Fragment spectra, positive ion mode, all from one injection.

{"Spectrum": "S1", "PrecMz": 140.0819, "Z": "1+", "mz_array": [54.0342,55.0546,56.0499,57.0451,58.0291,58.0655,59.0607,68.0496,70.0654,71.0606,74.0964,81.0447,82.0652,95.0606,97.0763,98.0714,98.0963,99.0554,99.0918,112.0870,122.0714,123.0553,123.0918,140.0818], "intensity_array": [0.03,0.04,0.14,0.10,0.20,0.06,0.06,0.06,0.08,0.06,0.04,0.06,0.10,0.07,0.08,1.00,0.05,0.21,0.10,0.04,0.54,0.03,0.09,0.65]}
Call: Ion C6H10N3O+, likely [M+H]+ of C6H9N3O; structure open. (p = 0.84). It comes off at 5.0 min.
Annotated peaks: 55.0546 = C4H7+ loss of C2H3N3O; 56.0499 = C3H6N+ loss of C3H4N2O; 57.0451 = C2H5N2+ loss of C4H5NO; 58.0291 = C2H4NO+ loss of C4H6N2; 58.0655 = C3H8N+ loss of C3H2N2O; 59.0607 = C2H7N2+ loss of C4H3NO; 68.0496 = C4H6N+ loss of C2H4N2O; 70.0654 = C4H8N+ loss of C2H2N2O; 71.0606 = C3H7N2+ loss of C3H3NO; 81.0447 = C4H5N2+ loss of C2H5NO; 82.0652 = C5H8N+ loss of CH2N2O; 95.0606 = C5H7N2+ loss of CH3NO; 97.0763 = C5H9N2+ loss of HNCO; 98.0714 = C4H8N3+ loss of C2H2O; 99.0554 = C4H7N2O+ loss of C2H3N; 122.0714 = C6H8N3+ loss of H2O; 140.0818 = C6H10N3O+ (precursor)

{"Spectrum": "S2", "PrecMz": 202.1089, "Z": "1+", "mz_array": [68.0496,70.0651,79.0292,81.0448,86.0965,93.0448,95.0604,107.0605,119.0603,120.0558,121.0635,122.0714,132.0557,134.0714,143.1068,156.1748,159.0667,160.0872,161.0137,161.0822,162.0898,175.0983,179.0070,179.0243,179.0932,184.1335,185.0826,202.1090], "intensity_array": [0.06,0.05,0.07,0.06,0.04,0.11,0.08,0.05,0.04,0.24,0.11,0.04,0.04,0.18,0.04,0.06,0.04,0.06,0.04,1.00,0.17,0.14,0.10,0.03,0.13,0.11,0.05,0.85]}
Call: The ion is C10H12N5+. (p = 0.99). It comes off at 5.0 min.
Annotated peaks: 68.0496 = C4H6N+; 70.0651 = C4H8N+; 79.0292 = C4H3N2+; 81.0448 = C4H5N2+; 93.0448 = C5H5N2+; 95.0604 = C5H7N2+; 107.0605 = C6H7N2+ loss of C4H5N3; 120.0558 = C6H6N3+ loss of C4H6N2; 121.0635 = C6H7N3+•; 122.0714 = C6H8N3+ loss of C4H4N2; 134.0714 = C7H8N3+ loss of C3H4N2; 160.0872 = C9H10N3+ loss of CH2N2; 161.0822 = C8H9N4+ loss of C2H3N; 162.0898 = C8H10N4+•; 175.0983 = C9H11N4+ loss of HCN; 185.0826 = C10H9N4+ loss of NH3; 202.1090 = C10H12N5+ (precursor)

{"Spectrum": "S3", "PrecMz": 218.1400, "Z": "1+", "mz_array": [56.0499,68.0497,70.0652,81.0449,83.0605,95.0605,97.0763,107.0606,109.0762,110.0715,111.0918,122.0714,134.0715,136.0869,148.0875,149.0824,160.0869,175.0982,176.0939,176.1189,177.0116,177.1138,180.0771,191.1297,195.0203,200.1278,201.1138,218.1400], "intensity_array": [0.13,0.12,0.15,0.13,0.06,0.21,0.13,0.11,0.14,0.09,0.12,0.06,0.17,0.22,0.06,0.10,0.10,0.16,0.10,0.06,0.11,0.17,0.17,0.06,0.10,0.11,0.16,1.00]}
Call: The ion is C11H16N5+. (p = 0.95). It comes off at 5.1 min.
Annotated peaks: 56.0499 = C3H6N+; 68.0497 = C4H6N+; 70.0652 = C4H8N+; 81.0449 = C4H5N2+; 83.0605 = C4H7N2+; 95.0605 = C5H7N2+; 97.0763 = C5H9N2+; 107.0606 = C6H7N2+; 109.0762 = C6H9N2+; 110.0715 = C5H8N3+; 111.0918 = C6H11N2+; 122.0714 = C6H8N3+ loss of C5H8N2; 134.0715 = C7H8N3+ loss of C4H8N2; 136.0869 = C7H10N3+ loss of C4H6N2; 148.0875 = C8H10N3+ loss of C3H6N2; 149.0824 = C7H9N4+ loss of C4H7N; 160.0869 = C9H10N3+ loss of C2H6N2; 175.0982 = C9H11N4+ loss of C2H5N; 176.0939 = C8H10N5+ loss of C3H6; 176.1189 = C10H14N3+ loss of CH2N2; 191.1297 = C10H15N4+ loss of HCN; 201.1138 = C11H13N4+ loss of NH3; 218.1400 = C11H16N5+ (precursor)

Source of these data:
Organism: Mus musculus
Mass spectrometer: Q Exactive
Study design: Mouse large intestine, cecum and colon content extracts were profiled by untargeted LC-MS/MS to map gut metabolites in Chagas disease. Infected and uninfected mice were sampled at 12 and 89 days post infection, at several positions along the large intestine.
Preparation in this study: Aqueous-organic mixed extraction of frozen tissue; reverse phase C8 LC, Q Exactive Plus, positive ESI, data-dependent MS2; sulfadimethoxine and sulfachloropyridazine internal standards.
Sample metadata: material: large intestine tissue; treatment: uninfected control; setting: 7.5 cm from anus; time: 12 days post infection; health: healthy; method: reverse phase C8, positive ESI, Q Exactive Plus, ddMS2
Dataset: Mice GIMap Large-Intestine Positive
Accession: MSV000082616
